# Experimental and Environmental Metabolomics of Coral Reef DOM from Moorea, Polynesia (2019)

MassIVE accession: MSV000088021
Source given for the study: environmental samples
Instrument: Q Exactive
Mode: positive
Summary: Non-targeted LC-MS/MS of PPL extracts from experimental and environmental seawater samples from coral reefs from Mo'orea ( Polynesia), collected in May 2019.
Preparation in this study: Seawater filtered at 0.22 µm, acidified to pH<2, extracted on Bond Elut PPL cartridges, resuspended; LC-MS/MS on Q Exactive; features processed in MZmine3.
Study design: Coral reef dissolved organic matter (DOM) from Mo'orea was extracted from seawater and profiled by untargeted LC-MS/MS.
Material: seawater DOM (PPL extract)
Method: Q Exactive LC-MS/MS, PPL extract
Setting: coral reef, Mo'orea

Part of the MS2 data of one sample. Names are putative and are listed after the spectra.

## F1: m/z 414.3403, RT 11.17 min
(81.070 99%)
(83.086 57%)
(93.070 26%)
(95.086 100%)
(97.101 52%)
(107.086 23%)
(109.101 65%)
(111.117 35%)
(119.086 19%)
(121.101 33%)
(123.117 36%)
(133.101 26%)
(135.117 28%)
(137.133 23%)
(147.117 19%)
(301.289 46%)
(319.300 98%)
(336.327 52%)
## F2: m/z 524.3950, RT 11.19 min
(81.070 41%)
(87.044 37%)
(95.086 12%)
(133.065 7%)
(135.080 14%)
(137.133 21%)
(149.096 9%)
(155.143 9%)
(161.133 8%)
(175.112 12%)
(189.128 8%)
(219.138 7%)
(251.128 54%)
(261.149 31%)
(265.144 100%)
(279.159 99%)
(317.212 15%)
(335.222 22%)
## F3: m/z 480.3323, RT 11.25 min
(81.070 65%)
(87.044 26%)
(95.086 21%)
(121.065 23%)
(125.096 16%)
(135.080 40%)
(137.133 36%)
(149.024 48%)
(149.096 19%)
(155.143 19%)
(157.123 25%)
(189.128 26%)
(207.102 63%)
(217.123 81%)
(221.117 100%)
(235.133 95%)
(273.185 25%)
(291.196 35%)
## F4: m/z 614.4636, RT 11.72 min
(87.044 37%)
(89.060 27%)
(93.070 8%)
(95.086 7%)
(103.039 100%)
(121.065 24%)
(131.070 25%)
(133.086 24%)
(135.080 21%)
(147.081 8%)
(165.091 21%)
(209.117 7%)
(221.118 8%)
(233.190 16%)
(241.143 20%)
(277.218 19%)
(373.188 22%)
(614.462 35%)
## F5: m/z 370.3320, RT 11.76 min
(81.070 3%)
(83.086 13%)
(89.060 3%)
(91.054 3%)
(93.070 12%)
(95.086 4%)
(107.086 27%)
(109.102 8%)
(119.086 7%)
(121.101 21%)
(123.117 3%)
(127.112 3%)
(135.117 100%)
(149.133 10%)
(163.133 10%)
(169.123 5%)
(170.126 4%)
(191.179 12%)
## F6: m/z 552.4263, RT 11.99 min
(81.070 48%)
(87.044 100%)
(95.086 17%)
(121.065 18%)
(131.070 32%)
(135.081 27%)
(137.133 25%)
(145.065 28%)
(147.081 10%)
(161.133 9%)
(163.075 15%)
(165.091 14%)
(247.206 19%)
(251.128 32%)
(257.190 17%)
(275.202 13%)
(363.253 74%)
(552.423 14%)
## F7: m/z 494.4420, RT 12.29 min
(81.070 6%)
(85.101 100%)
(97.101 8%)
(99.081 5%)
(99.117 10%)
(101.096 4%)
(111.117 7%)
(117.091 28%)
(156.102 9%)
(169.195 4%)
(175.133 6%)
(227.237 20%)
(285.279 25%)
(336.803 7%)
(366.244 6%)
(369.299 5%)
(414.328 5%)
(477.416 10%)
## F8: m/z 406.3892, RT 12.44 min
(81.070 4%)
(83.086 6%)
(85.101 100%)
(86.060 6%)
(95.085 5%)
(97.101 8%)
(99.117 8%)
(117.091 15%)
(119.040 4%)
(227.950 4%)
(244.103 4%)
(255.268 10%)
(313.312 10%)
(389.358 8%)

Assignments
F1 (414.3403): Tentative composition C24H48NO2S+.
Peak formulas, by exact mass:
  336.327: C22H42NO+ (C2H6OS lost)
  319.300: C22H39O+ (C2H9NOS lost)
  301.289: C22H37+
  147.117: C11H15+
  137.133: C10H17+
  135.117: C10H15+
  133.101: C10H13+
  123.117: C9H15+
  121.101: C9H13+
  119.086: C9H11+
  111.117: C8H15+
  109.101: C8H13+
  107.086: C8H11+
  97.101: C7H13+
  95.086: C7H11+
  93.070: C7H9+
  83.086: C6H11+
  81.070: C6H9+
F2 (524.3950): Tentative composition C30H54NO6+. Confidence 0.72.
Peak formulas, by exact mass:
  335.222: C20H31O4+
  279.159: C16H23O4+
  265.144: C15H21O4+
  261.149: C16H21O3+
  251.128: C14H19O4+
  219.138: C14H19O2+
  189.128: C13H17O+
  175.112: C12H15O+
  161.133: C12H17+
  155.143: C10H19O+
  149.096: C10H13O+
  137.133: C10H17+
  135.080: C9H11O+
  133.065: C9H9O+
  95.086: C7H11+
  87.044: C4H7O2+
  81.070: C6H9+
F3 (480.3323): Tentative composition C27H46NO6+. Confidence 0.87.
Peak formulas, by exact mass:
  291.196: C18H27O3+
  273.185: C18H25O2+
  235.133: C14H19O3+
  221.117: C13H17O3+
  217.123: C14H17O2+
  207.102: C12H15O3+
  189.128: C13H17O+
  157.123: C9H17O2+
  155.143: C10H19O+
  149.096: C10H13O+
  149.024: C8H5O3+
  137.133: C10H17+
  135.080: C9H11O+
  125.096: C8H13O+
  121.065: C8H9O+
  95.086: C7H11+
  87.044: C4H7O2+
  81.070: C6H9+
F4 (614.4636): Likely formula C34H60O8 ([M+NH4]+, ion C34H64NO8+).
Peak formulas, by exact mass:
  614.462: C34H64NO8+ precursor
  373.188: C18H29O8+
  241.143: C13H21O4+
  233.190: C16H25O+
  221.118: C13H17O3+
  209.117: C12H17O3+
  165.091: C10H13O2+
  147.081: C10H11O+
  135.080: C9H11O+
  131.070: C6H11O3+
  121.065: C8H9O+
  103.039: C4H7O3+
  95.086: C7H11+
  93.070: C7H9+
  87.044: C4H7O2+
F5 (370.3320): Tentative composition C22H44NO3+.
Peak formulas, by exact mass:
  191.179: C14H23+
  169.123: C10H17O2+
  163.133: C8H19O3+
  149.133: C11H17+
  135.117: C10H15+
  121.101: C9H13+
  119.086: C9H11+
  109.102: C8H13+
  107.086: C8H11+
  93.070: C7H9+
  83.086: C6H11+
F6 (552.4263): Likely formula C32H54O6 ([M+NH4]+, ion C32H58NO6+).
Peak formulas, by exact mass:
  552.423: C32H58NO6+ precursor
  363.253: C22H35O4+
  275.202: C18H27O2+
  257.190: C18H25O+
  251.128: C14H19O4+
  247.206: C17H27O+
  165.091: C10H13O2+
  163.075: C10H11O2+
  161.133: C12H17+
  147.081: C10H11O+
  145.065: C10H9O+
  137.133: C10H17+
  135.081: C9H11O+
  131.070: C6H11O3+
  121.065: C8H9O+
  95.086: C7H11+
  87.044: C4H7O2+
  81.070: C6H9+
F7 (494.4420): Likely formula C27H56O6 ([M+NH4]+, ion C27H60NO6+). Class: Organooxygen compounds. Confidence 0.96.
Candidates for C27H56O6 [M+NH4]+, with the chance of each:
  0.20 CCCCCCCCCCCCOCC(C)OCC(C)OCC(C)OCC(C)OCC(C)O (in silico)
  0.07 CCCCCCCCCCCCOC(C)COC(C)COC(C)COC(C)COC(C)CO
  0.73 other
Peak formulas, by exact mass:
  477.416: C27H57O6+ (NH3 lost)
  227.237: C15H31O+
  175.133: C9H19O3+
  169.195: C12H25+
  156.102: C8H14NO2+
  117.091: C6H13O2+
  111.117: C8H15+
  101.096: C6H13O+
  99.117: C7H15+
  99.081: C6H11O+
  97.101: C7H13+
  85.101: C6H13+
  81.070: C6H9+
F8 (406.3892): Likely formula C23H48O4 ([M+NH4]+, ion C23H52NO4+). Confidence 0.93.
Candidates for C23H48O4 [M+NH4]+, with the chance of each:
  0.23 CCCCCCCCCCCCCCOCC(C)OCC(C)OCC(C)O
  0.03 2-[2-(2-tetradecoxypropoxy)propoxy]propan-1-ol, CCCCCCCCCCCCCCOC(C)COC(C)COC(C)CO
  0.74 other
Peak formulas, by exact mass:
  313.312: C20H41O2+ (C3H11NO2 lost)
  117.091: C6H13O2+
  99.117: C7H15+
  97.101: C7H13+
  95.085: C7H11+
  85.101: C6H13+
  83.086: C6H11+
  81.070: C6H9+
